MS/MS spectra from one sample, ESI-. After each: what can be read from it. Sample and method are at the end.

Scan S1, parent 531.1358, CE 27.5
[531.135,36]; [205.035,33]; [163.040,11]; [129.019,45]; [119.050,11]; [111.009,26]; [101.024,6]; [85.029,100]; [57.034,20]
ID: Likely formula C22H28O15 ([M-H]-, ion C22H27O15-). Class: Organooxygen compounds.
Peak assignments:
  531.135: precursor
  205.035: C7H9O7-
  163.040: C9H7O3-
  129.019: C5H5O4-
  119.050: C8H7O-
  111.009: C5H3O3-
  101.024: C4H5O3-
  85.029: C4H5O2-
  57.034: C3H5O-

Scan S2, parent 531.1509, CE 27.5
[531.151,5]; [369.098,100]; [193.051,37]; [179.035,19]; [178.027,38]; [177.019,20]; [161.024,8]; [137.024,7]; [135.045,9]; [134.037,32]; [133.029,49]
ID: Likely formula C26H28O12 ([M-H]-, ion C26H27O12-).
Peak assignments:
  531.151: precursor
  369.098: C20H17O7-
  193.051: C10H9O4-
  179.035: C9H7O4-
  178.027: C9H6O4-•
  177.019: C9H5O4-
  161.024: C9H5O3-
  137.024: C7H5O3-
  135.045: C8H7O2-
  134.037: C8H6O2-•
  133.029: C8H5O2-

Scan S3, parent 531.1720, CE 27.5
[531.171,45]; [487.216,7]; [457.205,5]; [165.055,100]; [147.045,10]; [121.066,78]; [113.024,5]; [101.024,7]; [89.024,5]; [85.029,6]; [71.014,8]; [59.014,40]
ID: Likely formula C23H32O14 ([M-H]-, ion C23H31O14-).
Peak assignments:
  531.171: precursor
  165.055: C9H9O3-
  147.045: C9H7O2-
  121.066: C8H9O-
  113.024: C5H5O3-
  101.024: C4H5O3-
  89.024: C3H5O3-
  85.029: C4H5O2-
  71.014: C3H3O2-
  59.014: C2H3O2-

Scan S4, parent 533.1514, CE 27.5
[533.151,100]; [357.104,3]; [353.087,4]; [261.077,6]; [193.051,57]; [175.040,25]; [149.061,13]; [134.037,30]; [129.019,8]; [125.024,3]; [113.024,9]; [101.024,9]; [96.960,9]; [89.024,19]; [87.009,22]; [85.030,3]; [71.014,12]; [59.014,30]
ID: Likely formula C22H30O15 ([M-H]-, ion C22H29O15-).
Peak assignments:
  533.151: precursor
  357.104: C12H21O12-
  261.077: C14H13O5-
  193.051: C10H9O4-
  175.040: C10H7O3-
  149.061: C9H9O2-
  134.037: C8H6O2-•
  129.019: C5H5O4-
  125.024: C6H5O3-
  113.024: C5H5O3-
  101.024: C4H5O3-
  89.024: C3H5O3-
  87.009: C3H3O3-
  85.030: C4H5O2-
  71.014: C3H3O2-
  59.014: C2H3O2-

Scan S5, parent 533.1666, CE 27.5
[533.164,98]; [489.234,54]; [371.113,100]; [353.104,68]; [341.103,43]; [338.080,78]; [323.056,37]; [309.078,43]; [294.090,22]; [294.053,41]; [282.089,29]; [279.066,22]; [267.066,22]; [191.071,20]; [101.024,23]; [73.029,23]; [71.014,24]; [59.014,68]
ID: Likely formula C26H30O12 ([M-H]-, ion C26H29O12-). Class: 2-arylbenzofuran flavonoids.
Peak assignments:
  533.164: precursor
  371.113: C20H19O7-
  353.104: C20H17O6-
  341.103: C19H17O6-
  338.080: C19H14O6-•
  323.056: C18H11O6-
  309.078: C18H13O5-
  294.090: C18H14O4-•
  294.053: C17H10O5-•
  279.066: C17H11O4-
  267.066: C16H11O4-
  191.071: C11H11O3-
  101.024: C4H5O3-
  73.029: C3H5O2-
  71.014: C3H3O2-
  59.014: C2H3O2-
Chance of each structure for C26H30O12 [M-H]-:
  COc1cc(C2Oc3c(OC)cc(C=CC(=O)OC4OC(CO)C(O)C(O)C4O)cc3C2CO)ccc1O (in silico) 0.12
  Aegineoside, COc1cc(C2Oc3c(OC)cc(C=CC(=O)O)cc3C2CO)ccc1OC1OC(CO)C(O)C(O)C1O 0.05
  not listed 0.83

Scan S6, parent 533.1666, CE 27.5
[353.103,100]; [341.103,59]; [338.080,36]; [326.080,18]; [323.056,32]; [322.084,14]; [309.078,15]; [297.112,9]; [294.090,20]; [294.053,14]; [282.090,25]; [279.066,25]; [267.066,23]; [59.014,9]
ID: Likely formula C26H30O12 ([M-H]-, ion C26H29O12-). Class: 2-arylbenzofuran flavonoids.
Peak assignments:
  353.103: C20H17O6-
  341.103: C19H17O6-
  338.080: C19H14O6-•
  326.080: C18H14O6-•
  323.056: C18H11O6-
  309.078: C18H13O5-
  294.090: C18H14O4-•
  294.053: C17H10O5-•
  282.090: C17H14O4-•
  279.066: C17H11O4-
  267.066: C16H11O4-
  59.014: C2H3O2-
Chance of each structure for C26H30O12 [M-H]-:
  COc1cc(C2Oc3c(OC)cc(C=CC(=O)OC4OC(CO)C(O)C(O)C4O)cc3C2CO)ccc1O (in silico) 0.13
  not listed 0.87

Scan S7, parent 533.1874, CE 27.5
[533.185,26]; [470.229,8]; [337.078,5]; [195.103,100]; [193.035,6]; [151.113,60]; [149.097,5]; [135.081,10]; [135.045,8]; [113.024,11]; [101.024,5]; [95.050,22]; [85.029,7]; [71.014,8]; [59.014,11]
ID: Ion formula C23H33O14-; adduct and structure open.
Peak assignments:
  533.185: precursor
  337.078: C12H17O11-
  195.103: C11H15O3-
  193.035: C6H9O7-
  151.113: C10H15O-
  149.097: C10H13O-
  135.081: C9H11O-
  135.045: C8H7O2-
  113.024: C5H5O3-
  101.024: C4H5O3-
  95.050: C6H7O-
  85.029: C4H5O2-
  71.014: C3H3O2-
  59.014: C2H3O2-

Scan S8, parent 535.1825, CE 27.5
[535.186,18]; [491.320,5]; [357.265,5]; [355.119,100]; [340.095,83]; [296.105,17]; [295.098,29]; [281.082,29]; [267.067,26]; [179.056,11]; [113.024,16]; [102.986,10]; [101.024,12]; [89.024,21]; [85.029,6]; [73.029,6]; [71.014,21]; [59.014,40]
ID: Likely formula C26H32O12 ([M-H]-, ion C26H31O12-).
Peak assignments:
  535.186: precursor
  355.119: C20H19O6-
  340.095: C19H16O6-•
  295.098: C18H15O4-
  281.082: C17H13O4-
  267.067: C16H11O4-
  179.056: C6H11O6-
  113.024: C5H5O3-
  101.024: C4H5O3-
  89.024: C3H5O3-
  85.029: C4H5O2-
  73.029: C3H5O2-
  71.014: C3H3O2-
  59.014: C2H3O2-

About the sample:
Organism listed for the study: Selaginella moellendorffii
Instrument: Q Exactive
Data set: Reference metabolome of Selaginella moellendorffii, several tissues, redundant spectra removed
